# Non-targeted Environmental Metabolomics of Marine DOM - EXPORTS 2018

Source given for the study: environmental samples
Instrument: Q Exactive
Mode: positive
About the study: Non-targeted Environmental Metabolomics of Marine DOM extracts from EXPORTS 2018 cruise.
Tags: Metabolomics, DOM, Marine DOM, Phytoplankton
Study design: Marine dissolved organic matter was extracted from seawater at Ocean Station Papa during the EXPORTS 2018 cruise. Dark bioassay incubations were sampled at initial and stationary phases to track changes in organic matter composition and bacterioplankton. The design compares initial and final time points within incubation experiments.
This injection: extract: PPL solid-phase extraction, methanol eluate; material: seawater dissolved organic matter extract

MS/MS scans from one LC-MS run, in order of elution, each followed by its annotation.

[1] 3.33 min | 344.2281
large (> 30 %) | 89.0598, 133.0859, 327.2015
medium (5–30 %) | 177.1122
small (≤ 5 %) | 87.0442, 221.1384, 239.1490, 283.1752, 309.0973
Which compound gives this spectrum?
Best structure, with high confidence: heptaethylene glycol, OCCOCCOCCOCCOCCOCCOCCO (C14H30O8, [M+NH4]+). Estimated probability 0.96.
Possible structures for C14H30O8 [M+NH4]+ (probability): heptaethylene glycol, OCCOCCOCCOCCOCCOCCOCCO 0.96; none of these 0.04
Annotated peaks: 89.0598 = C4H9O2+ (piece *CCOCCO); 133.0859 = C6H13O3+ (piece *CCOCCOCCO); 177.1122 = C8H17O4+ (piece *CCOCCOCCOCCO); 283.1752 = C12H27O7+ (piece *OCCOCCOCCOCCOCCOCCO); 327.2015 = C14H31O8+ loss of NH3

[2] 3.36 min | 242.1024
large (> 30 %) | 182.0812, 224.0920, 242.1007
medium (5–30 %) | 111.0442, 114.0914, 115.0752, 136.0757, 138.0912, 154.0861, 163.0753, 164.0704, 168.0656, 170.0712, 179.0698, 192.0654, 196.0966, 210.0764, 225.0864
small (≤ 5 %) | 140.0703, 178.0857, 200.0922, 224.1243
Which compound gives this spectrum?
C11H16NO5+; most likely C11H15NO5 as [M+H]+. No structure assigned. Estimated probability 0.90.
Annotated peaks: 111.0442 = C6H7O2+ loss of C5H9NO3; 114.0914 = C6H12NO+ loss of C5H4O4; 115.0752 = C6H11O2+ loss of C5H5NO3; 136.0757 = C8H10NO+ loss of C3H6O4; 138.0912 = C8H12NO+ loss of C3H4O4; 140.0703 = C7H10NO2+ loss of C4H6O3; 154.0861 = C8H12NO2+ loss of C3H4O3; 163.0753 = C10H11O2+ loss of CH5NO3; 164.0704 = C9H10NO2+ loss of C2H6O3; 168.0656 = C8H10NO3+ loss of C3H6O2; 178.0857 = C10H12NO2+ loss of CH2O2 + H2O; 179.0698 = C10H11O3+ loss of CH5NO2; 182.0812 = C9H12NO3+ loss of C2H4O2; 192.0654 = C10H10NO3+ loss of CH6O2; 196.0966 = C10H14NO3+ loss of CH2O2; 200.0922 = C9H14NO4+ loss of C2H2O; 210.0764 = C10H12NO4+ loss of CH4O; 224.0920 = C11H14NO4+ loss of H2O; 242.1007 = C11H16NO5+ (precursor)

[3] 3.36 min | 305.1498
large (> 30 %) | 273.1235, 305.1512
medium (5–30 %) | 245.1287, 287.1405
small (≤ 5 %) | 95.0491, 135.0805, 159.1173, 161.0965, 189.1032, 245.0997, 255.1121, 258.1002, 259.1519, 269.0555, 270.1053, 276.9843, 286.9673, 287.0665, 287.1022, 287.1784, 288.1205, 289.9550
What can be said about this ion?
C16H21N2O4+; most likely C16H20N2O4 as [M+H]+. No structure assigned. Estimated probability 0.91.
Possible structures for C16H20N2O4 [M+H]+ (probability): Tomaymycin, CC=C1CC2C(OC)Nc3cc(O)c(OC)cc3C(=O)N2C1 0.21; none of these 0.79
Annotated peaks: 245.1287 = C14H17N2O2+ loss of C2H4O2; 255.1121 = C15H15N2O2+ loss of CH6O2; 273.1235 = C15H17N2O3+ loss of CH4O; 305.1512 = C16H21N2O4+ (precursor)

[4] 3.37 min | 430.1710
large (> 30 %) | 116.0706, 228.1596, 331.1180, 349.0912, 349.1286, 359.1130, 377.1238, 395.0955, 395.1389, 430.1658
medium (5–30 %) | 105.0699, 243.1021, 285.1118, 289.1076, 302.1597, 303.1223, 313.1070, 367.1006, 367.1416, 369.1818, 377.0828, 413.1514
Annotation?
Composition C19H28NO10+; not identified further. Estimated probability 0.97.
Annotated peaks: 105.0699 = C8H9+; 228.1596 = C12H22NO3+; 285.1118 = C17H17O4+ loss of C2H11NO6; 289.1076 = C16H17O5+ loss of C3H11NO5; 302.1597 = C14H24NO6+ loss of C5H4O4; 303.1223 = C17H19O5+ loss of C2H9NO5; 313.1070 = C18H17O5+ loss of CH11NO5; 331.1180 = C18H19O6+ loss of CH9NO4; 349.0912 = C17H17O8+ loss of C2H11NO2; 349.1286 = C18H21O7+ loss of CH7NO3; 359.1130 = C19H19O7+ loss of H9NO3; 377.1238 = C19H21O8+ loss of 2 H2O + NH3

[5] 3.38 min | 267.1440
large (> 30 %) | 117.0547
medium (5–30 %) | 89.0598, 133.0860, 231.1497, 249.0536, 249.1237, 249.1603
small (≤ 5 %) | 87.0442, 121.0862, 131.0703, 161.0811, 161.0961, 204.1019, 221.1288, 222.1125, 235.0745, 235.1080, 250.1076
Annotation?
C11H23O7+; most likely C11H22O7 as [M+H]+. No structure assigned. Likely class: Carboxylic acids and derivatives. Estimated probability 0.98.
Annotated peaks: 89.0598 = C4H9O2+ loss of C7H14O5; 117.0547 = C5H9O3+ loss of C6H14O4; 133.0860 = C6H13O3+ loss of C5H10O4

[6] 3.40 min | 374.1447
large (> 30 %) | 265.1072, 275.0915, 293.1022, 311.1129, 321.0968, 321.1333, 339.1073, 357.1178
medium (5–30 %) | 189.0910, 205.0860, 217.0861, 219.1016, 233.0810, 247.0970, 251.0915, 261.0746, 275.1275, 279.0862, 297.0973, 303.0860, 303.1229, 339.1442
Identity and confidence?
C16H24NO9+; most likely C16H20O9 as [M+NH4]+. No structure assigned. Estimated probability 0.99.
Annotated peaks: 189.0910 = C12H13O2+ loss of C4H11NO7; 205.0860 = C12H13O3+ loss of C4H11NO6; 217.0861 = C13H13O3+ loss of C3H11NO6; 219.1016 = C13H15O3+ loss of C3H9NO6; 233.0810 = C13H13O4+ loss of C3H11NO5; 247.0970 = C14H15O4+ loss of C2H9NO5; 251.0915 = C13H15O5+ loss of C3H9NO4; 265.1072 = C14H17O5+ loss of C2H7NO4; 275.0915 = C15H15O5+ loss of CH9NO4; 279.0862 = C14H15O6+ loss of C2H9NO3; 293.1022 = C15H17O6+ loss of CH7NO3; 297.0973 = C14H17O7+ loss of C2H7NO2; 303.0860 = C16H15O6+ loss of H9NO3; 311.1129 = C15H19O7+ loss of CH5NO2; 321.0968 = C16H17O7+ loss of 2 H2O + NH3; 339.1073 = C16H19O8+ loss of H2O + NH3; 357.1178 = C16H21O9+ loss of NH3

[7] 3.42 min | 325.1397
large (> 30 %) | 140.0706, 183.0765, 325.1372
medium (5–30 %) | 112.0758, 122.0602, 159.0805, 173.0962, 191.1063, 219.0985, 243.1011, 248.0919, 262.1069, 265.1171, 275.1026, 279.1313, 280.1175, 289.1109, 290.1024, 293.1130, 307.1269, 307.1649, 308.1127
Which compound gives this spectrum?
Unassigned.

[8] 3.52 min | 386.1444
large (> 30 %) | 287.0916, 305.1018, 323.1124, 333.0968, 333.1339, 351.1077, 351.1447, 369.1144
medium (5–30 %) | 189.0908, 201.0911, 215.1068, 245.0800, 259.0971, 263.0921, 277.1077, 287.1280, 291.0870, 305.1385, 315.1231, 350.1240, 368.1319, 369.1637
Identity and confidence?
Composition C17H24NO9+; not identified further. Estimated probability 1.00.
Annotated peaks: 189.0908 = C12H13O2+ loss of C5H11NO7; 201.0911 = C13H13O2+ loss of C4H11NO7; 215.1068 = C14H15O2+ loss of C3H9NO7; 245.0800 = C14H13O4+ loss of C3H11NO5; 259.0971 = C15H15O4+ loss of C2H9NO5; 263.0921 = C14H15O5+ loss of C3H9NO4; 277.1077 = C15H17O5+ loss of C2H7NO4; 287.0916 = C16H15O5+ loss of CH9NO4; 291.0870 = C15H15O6+ loss of C2H9NO3; 305.1018 = C16H17O6+ loss of CH7NO3; 323.1124 = C16H19O7+ loss of CH5NO2; 333.0968 = C17H17O7+ loss of 2 H2O + NH3; 350.1240 = C17H20NO7+ loss of 2 H2O; 351.1077 = C17H19O8+ loss of H2O + NH3

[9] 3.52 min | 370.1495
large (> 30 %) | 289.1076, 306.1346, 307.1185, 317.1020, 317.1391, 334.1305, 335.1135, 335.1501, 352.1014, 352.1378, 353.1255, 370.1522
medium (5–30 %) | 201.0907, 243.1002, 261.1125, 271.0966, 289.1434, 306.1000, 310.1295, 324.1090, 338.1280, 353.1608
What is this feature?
Composition C17H24NO8+; not identified further. Estimated probability 1.00.
Annotated peaks: 201.0907 = C13H13O2+ loss of C4H11NO6; 261.1125 = C15H17O4+ loss of C2H7NO4; 271.0966 = C16H15O4+ loss of CH9NO4; 289.1076 = C16H17O5+ loss of CH7NO3; 306.1346 = C16H20NO5+ loss of CH2O2 + H2O; 307.1185 = C16H19O6+ loss of CH5NO2; 310.1295 = C15H20NO6+ loss of C2H4O2; 317.1020 = C17H17O6+ loss of 2 H2O + NH3; 335.1135 = C17H19O7+ loss of H2O + NH3; 370.1522 = C17H24NO8+ (precursor)

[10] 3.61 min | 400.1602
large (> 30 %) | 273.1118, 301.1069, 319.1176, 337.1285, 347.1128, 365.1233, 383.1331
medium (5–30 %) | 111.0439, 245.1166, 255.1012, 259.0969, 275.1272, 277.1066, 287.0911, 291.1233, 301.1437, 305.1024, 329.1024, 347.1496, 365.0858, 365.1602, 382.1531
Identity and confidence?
Composition C18H26NO9+; not identified further. Estimated probability 1.00.
Annotated peaks: 111.0439 = C6H7O2+; 245.1166 = C15H17O3+ loss of C3H9NO6; 255.1012 = C16H15O3+ loss of C2H11NO6; 259.0969 = C15H15O4+ loss of C3H11NO5; 273.1118 = C16H17O4+ loss of C2H9NO5; 275.1272 = C16H19O4+ loss of C2H7NO5; 277.1066 = C15H17O5+ loss of C3H9NO4; 287.0911 = C16H15O5+ loss of C2H11NO4; 291.1233 = C16H19O5+ loss of C2H7NO4; 301.1069 = C17H17O5+ loss of CH9NO4; 305.1024 = C16H17O6+ loss of C2H9NO3; 319.1176 = C17H19O6+ loss of CH7NO3; 329.1024 = C18H17O6+ loss of H9NO3; 337.1285 = C17H21O7+ loss of CH5NO2; 347.1128 = C18H19O7+ loss of 2 H2O + NH3; 365.1233 = C18H21O8+ loss of H2O + NH3; 383.1331 = C18H23O9+ loss of NH3

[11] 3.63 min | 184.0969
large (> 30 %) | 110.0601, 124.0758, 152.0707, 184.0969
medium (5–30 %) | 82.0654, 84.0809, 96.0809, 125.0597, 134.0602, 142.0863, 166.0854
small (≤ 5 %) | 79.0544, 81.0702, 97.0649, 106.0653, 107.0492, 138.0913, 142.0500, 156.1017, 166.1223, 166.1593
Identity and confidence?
C9H14NO3+; most likely C9H13NO3 as [M+H]+. No structure assigned. Estimated probability 0.81.
Annotated peaks: 82.0654 = C5H8N+ loss of C4H6O3; 84.0809 = C5H10N+ loss of C4H4O3; 96.0809 = C6H10N+ loss of C3H4O3; 106.0653 = C7H8N+ loss of C2H6O3; 110.0601 = C6H8NO+ loss of C3H6O2; 124.0758 = C7H10NO+ loss of C2H4O2; 125.0597 = C7H9O2+ loss of C2H5NO; 134.0602 = C8H8NO+ loss of CH6O2; 138.0913 = C8H12NO+ loss of CH2O2; 142.0863 = C7H12NO2+ loss of C2H2O; 152.0707 = C8H10NO2+ loss of CH4O; 166.0854 = C9H12NO2+ loss of H2O; 184.0969 = C9H14NO3+ (precursor)

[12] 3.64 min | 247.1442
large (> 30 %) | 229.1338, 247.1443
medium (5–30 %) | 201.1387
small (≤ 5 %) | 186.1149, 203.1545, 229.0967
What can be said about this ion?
Composition C14H19N2O2+; not identified further. Estimated probability 1.00.
Annotated peaks: 201.1387 = C13H17N2+ loss of CH2O2; 229.1338 = C14H17N2O+ loss of H2O; 247.1443 = C14H19N2O2+ (precursor)

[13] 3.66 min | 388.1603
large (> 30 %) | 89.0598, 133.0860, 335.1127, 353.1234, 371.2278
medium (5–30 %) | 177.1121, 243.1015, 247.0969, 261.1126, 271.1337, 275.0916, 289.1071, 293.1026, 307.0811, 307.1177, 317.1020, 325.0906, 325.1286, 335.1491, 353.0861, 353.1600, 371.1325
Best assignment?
C17H26NO9+; most likely C17H22O9 as [M+NH4]+. No structure assigned. Estimated probability 1.00.
Annotated peaks: 89.0598 = C4H9O2+; 133.0860 = C6H13O3+; 177.1121 = C8H17O4+; 243.1015 = C15H15O3+ loss of C2H11NO6; 247.0969 = C14H15O4+ loss of C3H11NO5; 261.1126 = C15H17O4+ loss of C2H9NO5; 275.0916 = C15H15O5+ loss of C2H11NO4; 289.1071 = C16H17O5+ loss of CH9NO4; 293.1026 = C15H17O6+ loss of C2H9NO3; 307.0811 = C15H15O7+ loss of C2H11NO2; 307.1177 = C16H19O6+ loss of CH7NO3; 317.1020 = C17H17O6+ loss of H9NO3; 325.1286 = C16H21O7+ loss of CH5NO2; 335.1127 = C17H19O7+ loss of 2 H2O + NH3; 353.1234 = C17H21O8+ loss of H2O + NH3

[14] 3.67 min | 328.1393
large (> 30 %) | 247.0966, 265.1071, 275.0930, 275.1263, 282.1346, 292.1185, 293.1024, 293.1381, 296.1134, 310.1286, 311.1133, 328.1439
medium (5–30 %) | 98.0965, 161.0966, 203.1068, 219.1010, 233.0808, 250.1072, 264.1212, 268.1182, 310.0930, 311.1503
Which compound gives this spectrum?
Composition C15H22NO7+; not identified further. Estimated probability 1.00.
Annotated peaks: 161.0966 = C11H13O+ loss of C4H9NO6; 203.1068 = C13H15O2+ loss of C2H7NO5; 219.1010 = C13H15O3+ loss of C2H7NO4; 233.0808 = C13H13O4+ loss of C2H9NO3; 247.0966 = C14H15O4+ loss of CH7NO3; 250.1072 = C13H16NO4+ loss of C2H6O3; 265.1071 = C14H17O5+ loss of CH5NO2; 268.1182 = C13H18NO5+ loss of C2H4O2; 282.1346 = C14H20NO5+ loss of CH2O2; 292.1185 = C15H18NO5+ loss of 2 H2O; 293.1024 = C15H17O6+ loss of H2O + NH3; 296.1134 = C14H18NO6+ loss of CH4O; 310.1286 = C15H20NO6+ loss of H2O; 311.1133 = C15H19O7+ loss of NH3

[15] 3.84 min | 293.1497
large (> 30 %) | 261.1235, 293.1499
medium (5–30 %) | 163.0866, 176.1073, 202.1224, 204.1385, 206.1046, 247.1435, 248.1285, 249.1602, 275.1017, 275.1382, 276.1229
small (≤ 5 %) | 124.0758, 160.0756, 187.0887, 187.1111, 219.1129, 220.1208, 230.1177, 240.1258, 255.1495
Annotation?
C15H21N2O4+; most likely C15H20N2O4 as [M+H]+. No structure assigned. Estimated probability 0.70.
Annotated peaks: 124.0758 = C7H10NO+ loss of C8H11NO3; 160.0756 = C10H10NO+ loss of C5H11NO3; 163.0866 = C9H11N2O+ loss of C6H10O3; 176.1073 = C11H14NO+ loss of C4H7NO3; 187.1111 = C13H15O+ loss of C2H6N2O3; 202.1224 = C13H16NO+ loss of C2H5NO3; 204.1385 = C13H18NO+ loss of C2H3NO3; 206.1046 = C11H14N2O2+•; 219.1129 = C12H15N2O2+ loss of C3H6O2; 230.1177 = C14H16NO2+ loss of CH5NO2; 240.1258 = C15H16N2O+•; 247.1435 = C14H19N2O2+ loss of CH2O2; 248.1285 = C14H18NO3+ loss of CH3NO; 249.1602 = C14H21N2O2+ loss of CO2; 261.1235 = C14H17N2O3+ loss of CH4O; 275.1382 = C15H19N2O3+ loss of H2O; 276.1229 = C15H18NO4+ loss of NH3; 293.1499 = C15H21N2O4+ (precursor)

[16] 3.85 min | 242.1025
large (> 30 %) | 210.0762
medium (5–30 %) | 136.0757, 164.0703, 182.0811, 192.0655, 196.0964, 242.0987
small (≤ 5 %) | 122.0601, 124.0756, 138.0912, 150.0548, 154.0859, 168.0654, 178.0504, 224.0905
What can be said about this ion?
C11H16NO5+; most likely C11H15NO5 as [M+H]+. No structure assigned. Estimated probability 0.89.
Annotated peaks: 124.0756 = C7H10NO+ loss of C4H6O4; 136.0757 = C8H10NO+ loss of C3H6O4; 164.0703 = C9H10NO2+ loss of C2H6O3; 168.0654 = C8H10NO3+ loss of C3H6O2; 182.0811 = C9H12NO3+ loss of C2H4O2; 192.0655 = C10H10NO3+ loss of CH6O2; 196.0964 = C10H14NO3+ loss of CH2O2; 210.0762 = C10H12NO4+ loss of CH4O

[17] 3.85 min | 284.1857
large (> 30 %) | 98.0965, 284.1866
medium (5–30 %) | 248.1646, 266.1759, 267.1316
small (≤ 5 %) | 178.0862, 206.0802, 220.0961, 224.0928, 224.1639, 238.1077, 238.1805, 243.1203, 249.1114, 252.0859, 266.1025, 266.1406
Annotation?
Composition C15H26NO4+; not identified further. Estimated probability 1.00.
Annotated peaks: 98.0965 = C6H12N+ loss of C9H14O4; 248.1646 = C15H22NO2+ loss of 2 H2O; 266.1759 = C15H24NO3+ loss of H2O; 284.1866 = C15H26NO4+ (precursor)

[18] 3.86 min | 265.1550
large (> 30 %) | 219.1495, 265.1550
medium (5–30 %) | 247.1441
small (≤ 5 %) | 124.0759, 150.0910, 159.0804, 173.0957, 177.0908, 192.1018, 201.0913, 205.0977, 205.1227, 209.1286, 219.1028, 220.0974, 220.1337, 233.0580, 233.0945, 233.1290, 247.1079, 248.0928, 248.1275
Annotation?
Composition C14H21N2O3+; not identified further. Estimated probability 0.99.
Annotated peaks: 124.0759 = C7H10NO+ loss of C7H11NO2; 150.0910 = C9H12NO+ loss of C5H9NO2; 159.0804 = C11H11O+ loss of C3H10N2O2; 173.0957 = C12H13O+ loss of C2H8N2O2; 177.0908 = C11H13O2+ loss of C3H8N2O; 192.1018 = C11H14NO2+ loss of C3H7NO; 201.0913 = C13H13O2+ loss of CH8N2O; 205.0977 = C11H13N2O2+ loss of C3H8O; 205.1227 = C13H17O2+ loss of CH4N2O; 209.1286 = C11H17N2O2+ loss of C3H4O; 219.1495 = C13H19N2O+ loss of CH2O2; 220.0974 = C12H14NO3+ loss of C2H7N; 220.1337 = C13H18NO2+ loss of CH3NO; 233.1290 = C13H17N2O2+ loss of CH4O; 247.1441 = C14H19N2O2+ loss of H2O; 248.1275 = C14H18NO3+ loss of NH3; 265.1550 = C14H21N2O3+ (precursor)

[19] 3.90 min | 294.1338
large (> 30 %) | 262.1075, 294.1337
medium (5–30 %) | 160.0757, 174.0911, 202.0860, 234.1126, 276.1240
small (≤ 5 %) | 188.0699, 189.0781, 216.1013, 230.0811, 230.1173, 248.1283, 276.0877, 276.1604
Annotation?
C15H20NO5+; most likely C15H19NO5 as [M+H]+. No structure assigned. Estimated probability 0.91.
Annotated peaks: 160.0757 = C10H10NO+ loss of C5H10O4; 174.0911 = C11H12NO+ loss of C4H8O4; 202.0860 = C12H12NO2+ loss of C3H8O3; 230.0811 = C13H12NO3+ loss of C2H8O2; 234.1126 = C13H16NO3+ loss of C2H4O2; 262.1075 = C14H16NO4+ loss of CH4O; 276.1240 = C15H18NO4+ loss of H2O; 294.1337 = C15H20NO5+ (precursor)

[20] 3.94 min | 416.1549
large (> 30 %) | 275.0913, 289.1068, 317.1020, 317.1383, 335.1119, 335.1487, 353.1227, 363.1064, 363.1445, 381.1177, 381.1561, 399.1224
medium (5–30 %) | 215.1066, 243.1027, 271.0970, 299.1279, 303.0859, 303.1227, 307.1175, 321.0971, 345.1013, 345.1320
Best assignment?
C18H26NO10+; most likely C18H22O10 as [M+NH4]+. No structure assigned. Estimated probability 0.97.
Annotated peaks: 215.1066 = C14H15O2+; 271.0970 = C16H15O4+ loss of C2H11NO6; 275.0913 = C15H15O5+ loss of C3H11NO5; 289.1068 = C16H17O5+ loss of C2H9NO5; 303.0859 = C16H15O6+ loss of C2H11NO4; 303.1227 = C17H19O5+ loss of CH7NO5; 307.1175 = C16H19O6+ loss of C2H7NO4; 317.1020 = C17H17O6+ loss of CH9NO4; 321.0971 = C16H17O7+ loss of C2H9NO3; 335.1119 = C17H19O7+ loss of CH7NO3; 353.1227 = C17H21O8+ loss of CH5NO2; 381.1177 = C18H21O9+ loss of H2O + NH3

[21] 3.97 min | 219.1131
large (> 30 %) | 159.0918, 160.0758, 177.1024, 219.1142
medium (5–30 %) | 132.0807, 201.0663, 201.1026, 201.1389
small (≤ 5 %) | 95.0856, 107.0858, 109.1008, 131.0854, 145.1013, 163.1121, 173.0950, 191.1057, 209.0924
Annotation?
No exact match. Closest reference: C5:0 Serotonin, CCCCC(=O)NCCc1c[nH]c2ccc(O)cc12 ([M+H]+ 261.1598), shifted by -42.0470 (-C3H6). That gives C12H14N2O2 ([M+H]+). The link is tentative.
Annotated peaks: 132.0807 = C9H10N+ loss of C3H5NO2; 159.0918 = C10H11N2+ loss of C2H4O2; 160.0758 = C10H10NO+ loss of C2H5NO; 177.1024 = C10H13N2O+ loss of C2H2O; 201.1026 = C12H13N2O+ loss of H2O; 219.1142 = C12H15N2O2+ (precursor)

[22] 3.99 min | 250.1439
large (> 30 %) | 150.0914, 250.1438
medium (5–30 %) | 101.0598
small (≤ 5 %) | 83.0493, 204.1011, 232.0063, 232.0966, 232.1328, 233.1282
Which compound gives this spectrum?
Composition C14H20NO3+; not identified further. Estimated probability 1.00.
Annotated peaks: 101.0598 = C5H9O2+ loss of C9H11NO; 150.0914 = C9H12NO+ loss of C5H8O2; 250.1438 = C14H20NO3+ (precursor)

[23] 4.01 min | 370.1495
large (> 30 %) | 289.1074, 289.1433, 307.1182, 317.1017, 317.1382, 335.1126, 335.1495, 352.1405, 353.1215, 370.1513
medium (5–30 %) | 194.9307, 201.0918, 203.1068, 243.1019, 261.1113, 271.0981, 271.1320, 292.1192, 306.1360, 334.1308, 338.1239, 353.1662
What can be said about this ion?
Composition C17H24NO8+; not identified further. Estimated probability 0.99.
Annotated peaks: 201.0918 = C13H13O2+ loss of C4H11NO6; 203.1068 = C13H15O2+ loss of C4H9NO6; 243.1019 = C15H15O3+ loss of C2H9NO5; 261.1113 = C15H17O4+ loss of C2H7NO4; 289.1074 = C16H17O5+ loss of CH7NO3; 307.1182 = C16H19O6+ loss of CH5NO2; 317.1017 = C17H17O6+ loss of 2 H2O + NH3; 335.1126 = C17H19O7+ loss of H2O + NH3; 338.1239 = C16H20NO7+ loss of CH4O; 370.1513 = C17H24NO8+ (precursor)

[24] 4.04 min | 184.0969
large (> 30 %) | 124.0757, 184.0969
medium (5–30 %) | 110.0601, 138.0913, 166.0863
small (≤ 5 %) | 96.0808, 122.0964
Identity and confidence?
C9H14NO3+; most likely C9H13NO3 as [M+H]+. No structure assigned. Estimated probability 0.91.
Possible structures for C9H13NO3 [M+H]+ (probability): CC1(C)OC(=O)C2C(=O)NCCC21 0.07; O=C(O)CC12CCCN1C(=O)CC2 (in silico) 0.04; none of these 0.89
Annotated peaks: 110.0601 = C6H8NO+ loss of C3H6O2; 124.0757 = C7H10NO+ loss of C2H4O2; 138.0913 = C8H12NO+ loss of CH2O2; 166.0863 = C9H12NO2+ loss of H2O; 184.0969 = C9H14NO3+ (precursor)

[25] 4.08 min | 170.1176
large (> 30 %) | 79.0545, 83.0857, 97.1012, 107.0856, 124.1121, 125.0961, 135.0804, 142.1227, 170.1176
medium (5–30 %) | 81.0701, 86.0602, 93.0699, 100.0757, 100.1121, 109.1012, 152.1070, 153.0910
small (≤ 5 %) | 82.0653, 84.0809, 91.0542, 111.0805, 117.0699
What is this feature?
Composition C9H16NO2+; not identified further. Estimated probability 1.00.
Possible structures for C9H17NO3 [M+H-H2O]+ (probability): 9-amino-9-oxononanoic acid, NC(=O)CCCCCCCC(=O)O 0.10; none of these 0.90
Annotated peaks: 79.0545 = C6H7+ loss of C3H9NO2; 81.0701 = C6H9+ loss of C3H7NO2; 83.0857 = C6H11+ loss of C3H5NO2; 86.0602 = C4H8NO+ loss of C5H8O; 93.0699 = C7H9+ loss of C2H7NO2; 97.1012 = C7H13+ loss of C2H3NO2; 100.0757 = C5H10NO+ loss of C4H6O; 100.1121 = C6H14N+ loss of C3H2O2; 107.0856 = C8H11+ loss of CH5NO2; 109.1012 = C8H13+ loss of CH3NO2; 111.0805 = C7H11O+ loss of C2H5NO; 117.0699 = C9H9+ loss of 2 H2O + NH3; 124.1121 = C8H14N+ loss of CH2O2; 125.0961 = C8H13O+ loss of CH3NO; 135.0804 = C9H11O+ loss of H2O + NH3; 142.1227 = C8H16NO+ loss of CO; 152.1070 = C9H14NO+ loss of H2O; 153.0910 = C9H13O2+ loss of NH3; 170.1176 = C9H16NO2+ (precursor)
